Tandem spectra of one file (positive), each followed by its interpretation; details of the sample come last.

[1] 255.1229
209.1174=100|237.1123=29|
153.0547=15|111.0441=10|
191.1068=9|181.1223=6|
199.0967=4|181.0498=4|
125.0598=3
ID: Ion C13H19O5+, likely [M+H]+ of C13H18O5; structure open. RT 593 s.
Possible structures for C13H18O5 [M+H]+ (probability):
CC(=O)C(CC(=O)O)C1=C(O)CC(C)(C)CC1=O (0.26)
CC1(C)CC(=O)C(=C(O)CCCC(=O)O)C(=O)C1 (0.22)
CC1(C)CC2(C)CC(=O)C1C(C(=O)O)C2C(=O)O (0.09)
none of these (0.43)

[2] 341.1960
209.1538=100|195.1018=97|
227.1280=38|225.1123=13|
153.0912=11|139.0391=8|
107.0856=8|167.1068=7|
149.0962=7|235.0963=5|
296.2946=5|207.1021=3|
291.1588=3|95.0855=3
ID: Ion C18H29O6+, likely [M+H]+ of C18H28O6; structure open. RT 611 s.

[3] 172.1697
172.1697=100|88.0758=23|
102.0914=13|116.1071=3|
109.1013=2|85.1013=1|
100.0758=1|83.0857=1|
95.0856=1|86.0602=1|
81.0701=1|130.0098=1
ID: Ion C10H22NO+, likely [M+H]+ of C10H21NO; structure open. RT 587 s.
Possible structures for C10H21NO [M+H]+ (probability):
Decanamide, CCCCCCCCCC(N)=O (0.20)
none of these (0.80)

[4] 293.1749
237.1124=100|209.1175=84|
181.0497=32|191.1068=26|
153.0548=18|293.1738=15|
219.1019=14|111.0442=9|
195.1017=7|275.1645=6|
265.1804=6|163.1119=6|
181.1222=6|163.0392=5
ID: Ion C17H25O4+, likely [M+H]+ of C17H24O4; structure open. RT 594 s.

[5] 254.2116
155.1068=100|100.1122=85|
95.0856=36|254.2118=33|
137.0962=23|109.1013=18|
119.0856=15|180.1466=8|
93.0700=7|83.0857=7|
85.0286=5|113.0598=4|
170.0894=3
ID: Composition C15H28NO2+; not identified further. RT 601 s.

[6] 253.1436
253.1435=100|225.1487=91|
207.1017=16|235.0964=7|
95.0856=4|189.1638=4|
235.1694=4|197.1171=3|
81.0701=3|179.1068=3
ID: Composition C14H21O4+; not identified further. RT 607 s.

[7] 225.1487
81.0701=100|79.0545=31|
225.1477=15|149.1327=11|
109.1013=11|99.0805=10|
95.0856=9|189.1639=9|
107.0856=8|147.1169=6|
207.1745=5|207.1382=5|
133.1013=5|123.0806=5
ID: Composition C13H21O3+; not identified further. Possibly an in-source product of scan 6. RT 606 s.

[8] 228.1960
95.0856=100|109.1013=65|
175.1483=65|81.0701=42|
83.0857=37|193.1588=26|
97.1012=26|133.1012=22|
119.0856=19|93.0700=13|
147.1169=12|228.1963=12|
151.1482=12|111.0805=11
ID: Composition C13H26NO2+; not identified further. RT 602 s.

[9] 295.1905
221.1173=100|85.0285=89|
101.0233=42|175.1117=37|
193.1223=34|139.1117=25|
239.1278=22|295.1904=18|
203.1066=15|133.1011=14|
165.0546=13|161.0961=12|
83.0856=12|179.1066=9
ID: Ion C17H27O4+, likely [M+H]+ of C17H26O4; structure open. RT 607 s.

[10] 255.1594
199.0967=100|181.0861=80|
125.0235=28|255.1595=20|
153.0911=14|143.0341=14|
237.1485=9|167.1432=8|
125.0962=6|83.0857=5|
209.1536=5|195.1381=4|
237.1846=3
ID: Composition C14H23O4+; not identified further. RT 586 s.

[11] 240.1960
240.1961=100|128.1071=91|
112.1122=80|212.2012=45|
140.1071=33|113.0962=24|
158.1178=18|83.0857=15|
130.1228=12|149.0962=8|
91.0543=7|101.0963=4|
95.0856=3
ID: Composition C14H26NO2+; not identified further. RT 590 s.

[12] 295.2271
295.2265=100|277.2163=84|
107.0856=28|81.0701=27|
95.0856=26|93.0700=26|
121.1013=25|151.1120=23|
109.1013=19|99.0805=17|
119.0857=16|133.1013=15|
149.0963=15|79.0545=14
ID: Composition C18H31O3+; not identified further. RT 582 s.

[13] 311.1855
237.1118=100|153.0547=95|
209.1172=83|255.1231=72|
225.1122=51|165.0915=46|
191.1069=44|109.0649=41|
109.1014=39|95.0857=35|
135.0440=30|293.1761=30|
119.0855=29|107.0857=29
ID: Composition C17H27O5+; not identified further. RT 574 s.

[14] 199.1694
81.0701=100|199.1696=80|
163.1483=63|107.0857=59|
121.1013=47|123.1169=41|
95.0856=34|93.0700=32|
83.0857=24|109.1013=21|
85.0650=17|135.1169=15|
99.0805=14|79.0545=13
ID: Composition C12H23O2+; not identified further. RT 576 s.

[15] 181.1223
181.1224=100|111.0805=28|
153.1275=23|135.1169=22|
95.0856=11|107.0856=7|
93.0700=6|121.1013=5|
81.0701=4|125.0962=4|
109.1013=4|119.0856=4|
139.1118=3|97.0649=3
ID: Composition C11H17O2+; not identified further. RT 602 s.

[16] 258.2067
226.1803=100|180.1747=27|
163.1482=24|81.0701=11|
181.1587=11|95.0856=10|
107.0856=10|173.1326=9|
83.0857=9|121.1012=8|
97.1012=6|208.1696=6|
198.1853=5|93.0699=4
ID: Ion C14H28NO3+, likely [M+H]+ of C14H27NO3; structure open. RT 590 s.
Possible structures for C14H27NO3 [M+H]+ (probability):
COC(=O)CCCCCCCCCCCC(N)=O (in silico) (0.09)
14-amino-14-oxotetradecanoic acid, NC(=O)CCCCCCCCCCCCC(=O)O (in silico) (0.03)
none of these (0.88)

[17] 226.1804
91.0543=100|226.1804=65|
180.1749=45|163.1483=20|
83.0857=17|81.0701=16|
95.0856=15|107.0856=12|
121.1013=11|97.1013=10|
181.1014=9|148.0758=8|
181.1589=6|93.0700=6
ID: Composition C13H24NO2+; not identified further. RT 590 s.

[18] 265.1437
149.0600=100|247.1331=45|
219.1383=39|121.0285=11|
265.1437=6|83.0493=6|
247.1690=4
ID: Composition C15H21O4+; not identified further. RT 572 s.

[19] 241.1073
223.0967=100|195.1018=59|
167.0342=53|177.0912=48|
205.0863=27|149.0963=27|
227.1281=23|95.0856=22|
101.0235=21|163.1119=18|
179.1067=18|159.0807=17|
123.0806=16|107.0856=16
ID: Ion C12H17O5+, likely [M+H]+ of C12H16O5; structure open. RT 573 s.

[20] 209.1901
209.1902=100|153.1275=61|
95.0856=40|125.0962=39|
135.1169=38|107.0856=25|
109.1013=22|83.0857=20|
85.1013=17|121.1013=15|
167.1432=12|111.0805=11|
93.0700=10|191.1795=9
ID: Composition C14H25O+; not identified further. RT 602 s.
Possible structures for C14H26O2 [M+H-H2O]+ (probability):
2,4,7,9-Tetramethyl-5-decyne-4,7-diol, CC(C)CC(C)(O)C#CC(C)(O)CC(C)C (0.30)
none of these (0.70)

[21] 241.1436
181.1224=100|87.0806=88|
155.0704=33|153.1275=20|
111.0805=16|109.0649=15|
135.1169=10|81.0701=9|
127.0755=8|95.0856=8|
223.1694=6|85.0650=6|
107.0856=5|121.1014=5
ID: Best ion formula, uncertain: C13H21O4+. RT 604 s.

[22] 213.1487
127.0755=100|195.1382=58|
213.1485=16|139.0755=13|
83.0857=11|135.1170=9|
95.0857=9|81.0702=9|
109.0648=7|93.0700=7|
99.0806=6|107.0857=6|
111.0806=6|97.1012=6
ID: Ion C12H21O3+, likely [M+H]+ of C12H20O3; structure open. RT 577 s.

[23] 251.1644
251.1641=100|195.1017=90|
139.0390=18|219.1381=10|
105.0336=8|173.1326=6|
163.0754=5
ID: Composition C15H23O3+; not identified further. RT 613 s.

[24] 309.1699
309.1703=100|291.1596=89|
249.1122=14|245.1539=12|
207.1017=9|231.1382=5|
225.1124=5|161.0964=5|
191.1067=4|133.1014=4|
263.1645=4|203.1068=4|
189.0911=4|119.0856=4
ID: Ion C17H25O5+, likely [M+H]+ of C17H24O5; structure open. RT 589 s.

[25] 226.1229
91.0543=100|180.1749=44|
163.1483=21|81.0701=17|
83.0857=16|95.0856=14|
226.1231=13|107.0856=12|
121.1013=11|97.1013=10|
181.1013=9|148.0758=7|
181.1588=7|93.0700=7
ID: Composition C15H16NO+; not identified further. RT 589 s.

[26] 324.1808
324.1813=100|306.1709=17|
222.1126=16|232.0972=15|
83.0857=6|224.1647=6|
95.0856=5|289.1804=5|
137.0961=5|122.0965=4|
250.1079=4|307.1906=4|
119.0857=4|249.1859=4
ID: Composition C17H26NO5+; not identified further. RT 579 s.

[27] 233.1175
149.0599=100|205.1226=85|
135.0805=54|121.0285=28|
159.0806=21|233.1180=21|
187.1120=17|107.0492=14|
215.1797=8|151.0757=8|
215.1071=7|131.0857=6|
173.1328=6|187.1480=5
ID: Composition C14H17O3+; not identified further. RT 614 s.

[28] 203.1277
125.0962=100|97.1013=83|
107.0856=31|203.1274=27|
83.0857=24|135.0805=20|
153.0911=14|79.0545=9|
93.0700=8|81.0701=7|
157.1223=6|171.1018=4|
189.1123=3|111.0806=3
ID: Composition C10H19O4+; not identified further. Possibly formed in the source. RT 598 s.

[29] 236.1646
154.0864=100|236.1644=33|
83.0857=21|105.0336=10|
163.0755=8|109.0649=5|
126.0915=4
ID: Composition C14H22NO2+; not identified further. RT 611 s.

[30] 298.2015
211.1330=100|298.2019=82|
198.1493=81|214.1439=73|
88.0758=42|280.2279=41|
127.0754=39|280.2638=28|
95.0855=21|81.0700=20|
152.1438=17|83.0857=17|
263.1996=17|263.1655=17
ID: Composition C16H28NO4+; not identified further. RT 580 s.

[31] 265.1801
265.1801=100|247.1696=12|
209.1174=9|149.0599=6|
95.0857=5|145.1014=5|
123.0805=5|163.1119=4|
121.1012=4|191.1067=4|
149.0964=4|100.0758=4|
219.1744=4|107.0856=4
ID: Composition C16H25O3+; not identified further. RT 587 s.
Possible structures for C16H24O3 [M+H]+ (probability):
CC1(C)CC(=O)CC2(C)C1CCC1(C)OC(=O)CC12 (0.07)
dinor-OPDA, CCC=CCC1C(=O)C=CC1CCCCCC(=O)O (0.05)
CC1(C)CCC(=O)C2(C)C1CCC1(C)OC(=O)CC12 (0.03)
none of these (0.85)

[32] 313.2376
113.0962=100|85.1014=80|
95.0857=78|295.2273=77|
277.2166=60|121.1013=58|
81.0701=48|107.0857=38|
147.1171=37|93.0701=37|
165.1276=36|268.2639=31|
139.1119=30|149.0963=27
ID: Composition C18H33O4+; not identified further. RT 583 s.

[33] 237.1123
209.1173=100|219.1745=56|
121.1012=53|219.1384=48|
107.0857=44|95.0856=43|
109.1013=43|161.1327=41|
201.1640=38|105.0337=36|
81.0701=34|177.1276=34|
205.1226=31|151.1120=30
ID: Composition C13H17O4+; not identified further. RT 599 s.

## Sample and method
Source given for the study: environmental samples
Mass spectrometer: Q Exactive
Study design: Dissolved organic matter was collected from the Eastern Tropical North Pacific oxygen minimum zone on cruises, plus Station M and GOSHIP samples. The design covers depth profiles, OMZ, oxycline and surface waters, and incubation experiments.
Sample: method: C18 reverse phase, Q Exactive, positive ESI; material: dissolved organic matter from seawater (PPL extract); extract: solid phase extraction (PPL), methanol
Data set: Lab ETNP 2017 and 2018
Keywords: DOM, marine metabolomes
